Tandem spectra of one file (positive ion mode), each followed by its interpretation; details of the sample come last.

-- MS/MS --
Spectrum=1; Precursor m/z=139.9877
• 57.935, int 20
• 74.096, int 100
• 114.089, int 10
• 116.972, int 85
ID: No annotation. Eluted at 714 s.

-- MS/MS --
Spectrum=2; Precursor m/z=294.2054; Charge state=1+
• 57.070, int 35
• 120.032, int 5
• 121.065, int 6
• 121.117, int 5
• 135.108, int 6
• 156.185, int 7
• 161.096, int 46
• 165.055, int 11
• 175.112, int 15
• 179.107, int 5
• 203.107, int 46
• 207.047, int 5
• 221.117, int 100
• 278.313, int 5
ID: Composition C17H28NO3+; not identified further. (p = 1.00). Eluted at 727 s.
Peaks:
57.070 C4H9+
121.065 C8H9O+
161.096 C11H13O+
165.055 C9H9O3+
175.112 C12H15O+
179.107 C11H15O2+
221.117 C13H17O3+ loss of C4H11N

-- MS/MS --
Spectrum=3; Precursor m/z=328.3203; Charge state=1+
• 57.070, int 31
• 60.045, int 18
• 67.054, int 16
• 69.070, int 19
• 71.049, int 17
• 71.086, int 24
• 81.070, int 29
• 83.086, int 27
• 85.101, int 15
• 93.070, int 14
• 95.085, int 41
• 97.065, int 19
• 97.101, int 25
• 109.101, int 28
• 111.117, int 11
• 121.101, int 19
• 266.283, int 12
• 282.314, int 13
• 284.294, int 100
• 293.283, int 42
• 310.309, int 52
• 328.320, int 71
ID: C20H42NO2+; most likely C20H41NO2 as [M+H]+. No structure assigned. (p = 0.76). Eluted at 708 s.
Peaks:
57.070 C4H9+
60.045 C2H6NO+
67.054 C5H7+
69.070 C5H9+
71.049 C4H7O+
71.086 C5H11+
81.070 C6H9+
83.086 C6H11+
85.101 C6H13+
93.070 C7H9+
95.085 C7H11+
97.065 C6H9O+
97.101 C7H13+
109.101 C8H13+
111.117 C8H15+
121.101 C9H13+
266.283 C18H36N+ loss of C2H6O2
284.294 C18H38NO+ loss of C2H4O
293.283 C20H37O+ loss of H2O + NH3
310.309 C20H40NO+ loss of H2O
328.320 precursor

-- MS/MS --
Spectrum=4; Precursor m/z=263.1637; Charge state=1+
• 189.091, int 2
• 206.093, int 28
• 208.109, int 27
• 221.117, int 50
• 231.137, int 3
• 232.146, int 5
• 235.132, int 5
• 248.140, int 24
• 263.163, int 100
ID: Composition C16H23O3+; not identified further. (p = 0.99). Eluted at 711 s.
Peaks:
189.091 C12H13O2+ loss of C4H10O
206.093 C12H14O3+•
208.109 C12H16O3+•
221.117 C13H17O3+ loss of C3H6
231.137 C15H19O2+ loss of CH4O
232.146 C15H20O2+•
235.132 C14H19O3+ loss of C2H4
248.140 C15H20O3+•
263.163 precursor

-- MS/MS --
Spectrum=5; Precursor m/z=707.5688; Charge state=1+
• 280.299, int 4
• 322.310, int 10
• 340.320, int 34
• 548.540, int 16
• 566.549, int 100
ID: C38H80N2O7P+; most likely C38H79N2O7P as [M+H]+. No structure assigned. (p = 0.95). Eluted at 707 s.
Peaks:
280.299 C19H38N+
322.310 C21H40NO+
340.320 C21H42NO2+
548.540 C36H70NO2+
566.549 C36H72NO3+

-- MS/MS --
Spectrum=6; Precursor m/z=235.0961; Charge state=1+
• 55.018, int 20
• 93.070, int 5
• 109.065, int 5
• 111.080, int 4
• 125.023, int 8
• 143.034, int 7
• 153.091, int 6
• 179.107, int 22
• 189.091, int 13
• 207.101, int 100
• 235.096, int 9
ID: Composition C13H15O4+; not identified further. (p = 1.00). Eluted at 713 s.
Peaks:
55.018 C3H3O+
93.070 C7H9+
109.065 C7H9O+
111.080 C7H11O+
125.023 C6H5O3+
143.034 C6H7O4+ loss of C7H8
153.091 C9H13O2+ loss of C4H2O2
179.107 C11H15O2+ loss of C2O2
189.091 C12H13O2+ loss of CH2O2
207.101 C12H15O3+ loss of CO
235.096 precursor

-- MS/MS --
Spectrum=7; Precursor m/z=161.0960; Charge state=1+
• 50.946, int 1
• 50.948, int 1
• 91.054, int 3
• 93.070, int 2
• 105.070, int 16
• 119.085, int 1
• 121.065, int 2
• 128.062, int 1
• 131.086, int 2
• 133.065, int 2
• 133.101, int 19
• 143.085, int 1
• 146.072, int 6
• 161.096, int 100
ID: Composition C11H13O+; not identified further. (p = 1.00). Eluted at 727 s.
Peaks:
91.054 C7H7+ loss of C4H6O
93.070 C7H9+ loss of C4H4O
105.070 C8H9+ loss of C3H4O
119.085 C9H11+ loss of C2H2O
121.065 C8H9O+ loss of C3H4
131.086 C10H11+ loss of CH2O
133.065 C9H9O+ loss of C2H4
133.101 C10H13+ loss of CO
143.085 C11H11+ loss of H2O
146.072 C10H10O+•
161.096 precursor

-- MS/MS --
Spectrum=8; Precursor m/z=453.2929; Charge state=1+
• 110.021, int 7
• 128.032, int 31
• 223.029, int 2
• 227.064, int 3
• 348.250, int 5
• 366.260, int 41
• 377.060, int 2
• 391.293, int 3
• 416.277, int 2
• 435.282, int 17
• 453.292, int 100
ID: C22H42N2NaO6+; most likely C22H42N2O6 as [M+Na]+. No structure assigned. (p = 0.98). Eluted at 718 s.
Candidates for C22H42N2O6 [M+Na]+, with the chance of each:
N-3-hydroxy-13-methyl-hexadecanoyl glycyl-serine, CC(C)CCCCCCCCCCCC(O)CC(=O)NCC(=O)NC(CO)C(=O)O 0.44
CCCCCCCCCCCCCCC(O)CC(=O)NCC(=O)NC(CO)C(=O)O (in silico) 0.05
something else 0.51
Peaks:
110.021 C3H5NNaO2+
128.032 C3H7NNaO3+
227.064 C7H12N2NaO5+
348.250 C19H35NNaO3+
366.260 C19H37NNaO4+ loss of C3H5NO2
391.293 C21H40N2NaO3+ loss of CH2O3
435.282 C22H40N2NaO5+ loss of H2O
453.292 precursor

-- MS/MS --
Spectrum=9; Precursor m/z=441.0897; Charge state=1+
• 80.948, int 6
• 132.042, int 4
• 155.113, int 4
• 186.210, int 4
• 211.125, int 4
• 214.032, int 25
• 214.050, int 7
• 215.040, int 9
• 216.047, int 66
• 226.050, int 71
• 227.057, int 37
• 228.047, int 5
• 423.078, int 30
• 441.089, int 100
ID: Formula C15H14F2N8O4S ([M+H]+), rings plus double bonds: 12. No structure assigned. Eluted at 704 s.
Peaks:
215.040 C7H8FN4OS+
227.057 C8H8FN4O3+
423.078 C15H13F2N8O3S+ loss of H2O
441.089 precursor

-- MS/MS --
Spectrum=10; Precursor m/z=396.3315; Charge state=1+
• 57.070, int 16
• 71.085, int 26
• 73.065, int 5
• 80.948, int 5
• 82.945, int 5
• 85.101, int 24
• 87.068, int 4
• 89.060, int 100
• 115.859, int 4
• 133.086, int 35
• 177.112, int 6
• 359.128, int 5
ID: C20H46NO6+; most likely C20H42O6 as [M+NH4]+. No structure assigned. (p = 0.95). Eluted at 717 s.
Candidates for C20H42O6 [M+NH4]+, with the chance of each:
2-[2-[2-[2-(2-decoxyethoxy)ethoxy]ethoxy]ethoxy]ethanol, CCCCCCCCCCOCCOCCOCCOCCOCCO 0.52
CCCCC(C)CCCCOCCOCCOCCOCCOCCO 0.06
CCCCCCC(C)CCOCCOCCOCCOCCOCCO 0.05
CC(C)CCCCCCCOCCOCCOCCOCCOCCO 0.04
CCCCCC(C)CCCOCCOCCOCCOCCOCCO 0.04
something else 0.29
Peaks:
57.070 C4H9+
71.085 C5H11+
73.065 C4H9O+
85.101 C6H13+
89.060 C4H9O2+
133.086 C6H13O3+
177.112 C8H17O4+

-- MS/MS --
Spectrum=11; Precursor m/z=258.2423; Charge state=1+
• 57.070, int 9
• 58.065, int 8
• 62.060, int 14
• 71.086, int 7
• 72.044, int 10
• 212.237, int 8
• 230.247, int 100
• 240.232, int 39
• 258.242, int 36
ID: C15H32NO2+; most likely C15H31NO2 as [M+H]+. No structure assigned. Likely class: Carboxylic acids and derivatives. (p = 0.92). Eluted at 715 s.
Candidates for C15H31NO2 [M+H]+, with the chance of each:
CCCCCCCCCCCCN(C=O)CCO (in silico) 0.20
something else 0.80
Peaks:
57.070 C4H9+
58.065 C3H8N+
62.060 C2H8NO+
71.086 C5H11+
72.044 C3H6NO+
212.237 C14H30N+ loss of CH2O2
230.247 C14H32NO+ loss of CO
240.232 C15H30NO+ loss of H2O
258.242 precursor

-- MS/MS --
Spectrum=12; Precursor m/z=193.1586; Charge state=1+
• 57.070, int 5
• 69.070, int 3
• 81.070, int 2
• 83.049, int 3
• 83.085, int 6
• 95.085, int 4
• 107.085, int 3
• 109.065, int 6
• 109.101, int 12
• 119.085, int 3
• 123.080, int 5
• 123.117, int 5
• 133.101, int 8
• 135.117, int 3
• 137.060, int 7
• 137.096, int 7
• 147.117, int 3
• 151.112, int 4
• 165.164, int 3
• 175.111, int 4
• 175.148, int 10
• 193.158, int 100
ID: Composition C13H21O+; not identified further. (p = 1.00). Eluted at 722 s.
Peaks:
57.070 C4H9+
69.070 C5H9+
81.070 C6H9+
83.049 C5H7O+
83.085 C6H11+
95.085 C7H11+ loss of C6H10O
107.085 C8H11+ loss of C5H10O
109.065 C7H9O+ loss of C6H12
109.101 C8H13+ loss of C5H8O
119.085 C9H11+ loss of C4H10O
123.080 C8H11O+ loss of C5H10
123.117 C9H15+ loss of C4H6O
133.101 C10H13+ loss of C3H8O
135.117 C10H15+ loss of C3H6O
137.096 C9H13O+ loss of C4H8
147.117 C11H15+ loss of C2H6O
151.112 C10H15O+ loss of C3H6
165.164 C12H21+ loss of CO
175.148 C13H19+ loss of H2O
193.158 precursor

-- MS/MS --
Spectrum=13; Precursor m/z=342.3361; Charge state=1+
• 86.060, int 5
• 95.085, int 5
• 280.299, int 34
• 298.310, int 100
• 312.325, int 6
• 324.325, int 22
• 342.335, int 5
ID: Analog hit: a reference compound | CCCCCCCCCCCCCCCCCNC(CO)C(=O)O | [M+H]+ | delta -1.9793 | +CH2 -O. Ion C21H44NO2+, neutral C21H43NO2. Treat the relationship as a lead only. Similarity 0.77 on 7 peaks. Eluted at 699 s.
Peaks:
86.060 C4H8NO+
280.299 C19H38N+ loss of C2H6O2
298.310 C19H40NO+ loss of C2H4O
324.325 C21H42NO+ loss of H2O
342.335 precursor

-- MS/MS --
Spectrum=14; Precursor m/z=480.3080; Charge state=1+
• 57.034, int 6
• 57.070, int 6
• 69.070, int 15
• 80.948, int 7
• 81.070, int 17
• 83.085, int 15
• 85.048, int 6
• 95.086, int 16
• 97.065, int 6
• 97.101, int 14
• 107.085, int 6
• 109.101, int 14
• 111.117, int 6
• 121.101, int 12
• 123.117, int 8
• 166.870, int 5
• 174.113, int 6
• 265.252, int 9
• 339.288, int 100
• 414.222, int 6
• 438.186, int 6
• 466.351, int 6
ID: LPE 18:1, C23H46NO7P, [M+H]+; lysophosphatidylethanolamine by its class-specific fragments. Eluted at 705 s.
Peaks:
57.034 C3H5O+
57.070 C4H9+
69.070 C5H9+
81.070 C6H9+
83.085 C6H11+
95.086 C7H11+
97.065 C6H9O+
97.101 C7H13+
107.085 C8H11+
109.101 C8H13+
111.117 C8H15+
121.101 C9H13+
123.117 C9H15+
265.252 C18H33O+
339.288 C21H39O3+

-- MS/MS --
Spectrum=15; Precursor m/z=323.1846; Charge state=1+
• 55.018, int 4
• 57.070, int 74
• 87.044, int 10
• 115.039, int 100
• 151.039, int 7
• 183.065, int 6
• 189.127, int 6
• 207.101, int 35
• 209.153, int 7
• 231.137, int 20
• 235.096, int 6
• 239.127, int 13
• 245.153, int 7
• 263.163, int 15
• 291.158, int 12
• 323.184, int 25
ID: C18H27O5+; most likely C18H26O5 as [M+H]+. No structure assigned. (p = 0.93). Eluted at 698 s.
Peaks:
55.018 C3H3O+
57.070 C4H9+
87.044 C4H7O2+
115.039 C5H7O3+
151.039 C8H7O3+
183.065 C9H11O4+
189.127 C13H17O+
207.101 C12H15O3+
209.153 C13H21O2+
231.137 C15H19O2+ loss of C3H8O3
235.096 C13H15O4+ loss of C5H12O
239.127 C13H19O4+ loss of C5H8O
245.153 C16H21O2+ loss of C2H6O3
263.163 C16H23O3+ loss of C2H4O2
291.158 C17H23O4+ loss of CH4O
323.184 precursor

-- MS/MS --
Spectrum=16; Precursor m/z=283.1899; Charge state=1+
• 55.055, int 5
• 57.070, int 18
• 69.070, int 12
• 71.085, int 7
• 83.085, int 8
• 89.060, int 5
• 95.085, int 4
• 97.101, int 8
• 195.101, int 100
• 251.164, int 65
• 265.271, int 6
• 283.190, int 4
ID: C16H27O4+; most likely C16H26O4 as [M+H]+. No structure assigned. (p = 0.94). Eluted at 707 s.
Peaks:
55.055 C4H7+
57.070 C4H9+
69.070 C5H9+
71.085 C5H11+
83.085 C6H11+
95.085 C7H11+
97.101 C7H13+
195.101 C11H15O3+ loss of C5H12O
251.164 C15H23O3+ loss of CH4O
283.190 precursor

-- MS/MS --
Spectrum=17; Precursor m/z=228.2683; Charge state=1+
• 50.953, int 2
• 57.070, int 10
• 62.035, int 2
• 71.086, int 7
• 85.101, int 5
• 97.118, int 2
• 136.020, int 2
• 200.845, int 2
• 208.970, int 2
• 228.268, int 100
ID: Composition C15H34N+; not identified further. (p = 1.00). Eluted at 703 s.
Peaks:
57.070 C4H9+
71.086 C5H11+
85.101 C6H13+
228.268 precursor

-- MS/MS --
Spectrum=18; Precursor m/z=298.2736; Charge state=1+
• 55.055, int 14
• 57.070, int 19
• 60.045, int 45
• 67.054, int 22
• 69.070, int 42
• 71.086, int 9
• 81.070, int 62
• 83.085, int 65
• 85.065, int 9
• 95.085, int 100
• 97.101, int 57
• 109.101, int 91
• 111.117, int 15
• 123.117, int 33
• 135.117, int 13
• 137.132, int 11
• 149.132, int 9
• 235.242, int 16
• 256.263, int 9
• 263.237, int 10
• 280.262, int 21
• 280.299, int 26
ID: Composition C18H36NO2+; not identified further. (p = 1.00). Eluted at 714 s.
Peaks:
55.055 C4H7+
57.070 C4H9+
60.045 C2H6NO+
67.054 C5H7+
69.070 C5H9+
71.086 C5H11+
81.070 C6H9+
83.085 C6H11+
85.065 C5H9O+
95.085 C7H11+
97.101 C7H13+
109.101 C8H13+
111.117 C8H15+
123.117 C9H15+
135.117 C10H15+
137.132 C10H17+
149.132 C11H17+
235.242 C17H31+ loss of CH5NO2
256.263 C16H34NO+ loss of C2H2O
263.237 C18H31O+ loss of H2O + NH3
280.262 C18H34NO+ loss of H2O

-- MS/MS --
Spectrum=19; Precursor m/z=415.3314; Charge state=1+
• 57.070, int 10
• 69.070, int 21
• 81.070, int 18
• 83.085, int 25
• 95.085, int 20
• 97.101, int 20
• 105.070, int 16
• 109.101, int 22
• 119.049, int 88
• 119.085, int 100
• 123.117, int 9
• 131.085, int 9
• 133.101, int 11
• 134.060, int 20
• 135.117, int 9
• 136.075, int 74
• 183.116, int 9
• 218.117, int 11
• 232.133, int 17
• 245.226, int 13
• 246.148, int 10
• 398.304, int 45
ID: Tentative composition C26H43N2O2+. (p = 0.58). Eluted at 716 s.
Peaks:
57.070 C4H9+
69.070 C5H9+
81.070 C6H9+
83.085 C6H11+
95.085 C7H11+
97.101 C7H13+
105.070 C8H9+
109.101 C8H13+
119.049 C8H7O+
119.085 C9H11+
123.117 C9H15+
131.085 C10H11+
133.101 C10H13+
134.060 C8H8NO+
135.117 C10H15+
136.075 C8H10NO+
183.116 C14H15+
218.117 C13H16NO2+
232.133 C14H18NO2+
245.226 C18H29+
246.148 C15H20NO2+
398.304 C26H40NO2+ loss of NH3

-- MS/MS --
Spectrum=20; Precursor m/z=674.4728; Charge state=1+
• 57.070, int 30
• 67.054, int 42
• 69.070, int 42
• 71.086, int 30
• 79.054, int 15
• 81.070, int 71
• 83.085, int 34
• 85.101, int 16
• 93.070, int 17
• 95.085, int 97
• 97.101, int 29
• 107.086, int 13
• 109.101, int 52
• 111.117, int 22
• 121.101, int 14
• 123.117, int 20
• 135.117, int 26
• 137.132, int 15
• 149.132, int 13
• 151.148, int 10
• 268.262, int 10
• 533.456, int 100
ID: Level 3: PE 31:2 | C36H68NO8P | [M+H]+. Eluted at 703 s.
Peaks:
57.070 C4H9+
67.054 C5H7+
69.070 C5H9+
71.086 C5H11+
79.054 C6H7+
81.070 C6H9+
83.085 C6H11+
85.101 C6H13+
93.070 C7H9+
95.085 C7H11+
97.101 C7H13+
107.086 C8H11+
109.101 C8H13+
111.117 C8H15+
121.101 C9H13+
123.117 C9H15+
135.117 C10H15+
137.132 C10H17+
149.132 C11H17+
151.148 C11H19+
533.456 C34H61O4+

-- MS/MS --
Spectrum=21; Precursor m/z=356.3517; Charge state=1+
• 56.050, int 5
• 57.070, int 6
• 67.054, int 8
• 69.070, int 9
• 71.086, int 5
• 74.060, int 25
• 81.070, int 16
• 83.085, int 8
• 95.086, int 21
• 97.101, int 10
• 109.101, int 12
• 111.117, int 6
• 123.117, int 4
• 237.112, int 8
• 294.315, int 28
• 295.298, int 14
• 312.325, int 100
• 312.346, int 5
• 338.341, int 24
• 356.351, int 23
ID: C22H46NO2+; most likely C22H45NO2 as [M+H]+. No structure assigned. (p = 0.74). Eluted at 699 s.
Peaks:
56.050 C3H6N+
57.070 C4H9+
67.054 C5H7+
69.070 C5H9+
71.086 C5H11+
74.060 C3H8NO+
81.070 C6H9+
83.085 C6H11+
95.086 C7H11+
97.101 C7H13+
109.101 C8H13+
111.117 C8H15+
123.117 C9H15+
294.315 C20H40N+ loss of C2H6O2
295.298 C20H39O+ loss of C2H7NO
312.325 C20H42NO+ loss of C2H4O
338.341 C22H44NO+ loss of H2O
356.351 precursor

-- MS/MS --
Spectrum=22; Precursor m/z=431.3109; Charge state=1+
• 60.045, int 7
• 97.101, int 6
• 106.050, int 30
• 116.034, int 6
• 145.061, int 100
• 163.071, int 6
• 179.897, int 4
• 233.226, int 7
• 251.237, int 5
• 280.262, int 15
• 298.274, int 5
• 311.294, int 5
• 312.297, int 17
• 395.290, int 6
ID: C22H43N2O6+; most likely C22H42N2O6 as [M+H]+. No structure assigned. (p = 0.97). Eluted at 715 s.
Candidates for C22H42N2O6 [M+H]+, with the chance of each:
N-3-hydroxy-13-methyl-hexadecanoyl glycyl-serine, CC(C)CCCCCCCCCCCC(O)CC(=O)NCC(=O)NC(CO)C(=O)O 0.30
CCCC(C)CCCCCCCCCC(O)CC(=O)NCC(=O)NC(CO)C(=O)O 0.07
CCCCCCCCCCCCCCC(O)CC(=O)NCC(=O)NC(CO)C(=O)O (in silico) 0.05
something else 0.58
Peaks:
60.045 C2H6NO+
97.101 C7H13+
106.050 C3H8NO3+
116.034 C4H6NO3+
145.061 C5H9N2O3+
163.071 C5H11N2O4+
233.226 C17H29+
251.237 C17H31O+
280.262 C18H34NO+
298.274 C18H36NO2+
311.294 C20H39O2+
395.290 C22H39N2O4+ loss of 2 H2O

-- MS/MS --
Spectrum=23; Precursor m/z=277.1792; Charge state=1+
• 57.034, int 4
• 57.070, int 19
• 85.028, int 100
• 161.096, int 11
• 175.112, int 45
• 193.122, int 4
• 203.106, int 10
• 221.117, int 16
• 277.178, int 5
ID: Composition C17H25O3+; not identified further. (p = 0.99). Eluted at 721 s.
Peaks:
57.034 C3H5O+
57.070 C4H9+
85.028 C4H5O2+
161.096 C11H13O+
175.112 C12H15O+
193.122 C12H17O2+ loss of C5H8O
203.106 C13H15O2+ loss of C4H10O
221.117 C13H17O3+ loss of C4H8
277.178 precursor

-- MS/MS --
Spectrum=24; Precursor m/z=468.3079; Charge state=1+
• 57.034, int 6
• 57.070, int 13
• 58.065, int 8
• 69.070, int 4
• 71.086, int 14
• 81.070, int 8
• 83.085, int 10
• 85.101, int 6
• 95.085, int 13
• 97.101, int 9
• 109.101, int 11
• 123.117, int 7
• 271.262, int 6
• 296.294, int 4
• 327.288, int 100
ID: Level 3: LPE 17:0 | C22H46NO7P | [M+H]+. Branching and the place of the chain on the backbone are not determined. Eluted at 707 s.
Peaks:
57.034 C3H5O+
57.070 C4H9+
58.065 C3H8N+
69.070 C5H9+
71.086 C5H11+
81.070 C6H9+
83.085 C6H11+
85.101 C6H13+
95.085 C7H11+
97.101 C7H13+
109.101 C8H13+
123.117 C9H15+
271.262 C17H35O2+
296.294 C19H38NO+
327.288 C20H39O3+

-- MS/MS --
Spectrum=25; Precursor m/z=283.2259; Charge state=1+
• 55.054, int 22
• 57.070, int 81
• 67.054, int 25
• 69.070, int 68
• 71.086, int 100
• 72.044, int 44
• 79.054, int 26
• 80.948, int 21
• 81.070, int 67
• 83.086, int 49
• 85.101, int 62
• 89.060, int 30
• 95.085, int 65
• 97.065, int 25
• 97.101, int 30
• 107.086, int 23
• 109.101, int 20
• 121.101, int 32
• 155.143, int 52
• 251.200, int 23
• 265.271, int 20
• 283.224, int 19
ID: Composition C17H31O3+; not identified further. (p = 0.99). Eluted at 725 s.
Peaks:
55.054 C4H7+
57.070 C4H9+
67.054 C5H7+
69.070 C5H9+
71.086 C5H11+
79.054 C6H7+
81.070 C6H9+
83.086 C6H11+
85.101 C6H13+
95.085 C7H11+
97.065 C6H9O+
97.101 C7H13+
107.086 C8H11+
109.101 C8H13+
121.101 C9H13+
155.143 C10H19O+
251.200 C16H27O2+ loss of CH4O
283.224 precursor

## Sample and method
Sample origin: Bacteroides thetaiotaomicron
Study design: Gut bacterium Bacteroides thetaiotaomicron was grown with alkyne-labelled palmitic acid to trace its sphingolipids to mouse host tissues. Wild-type and a sphingolipid-null mutant were compared for lipid transfer and effects on skin. These runs are bacterial culture MS analyses with isotope-labelled and alkyne-labelled precursors.
Strain: VPI-5482
Method: positive mode, data-dependent MS2
Genotype: wild type
Treatment: alkyne palmitic acid
Data set: Labeled B. thetaiotaomicron sphingolipids and host systems
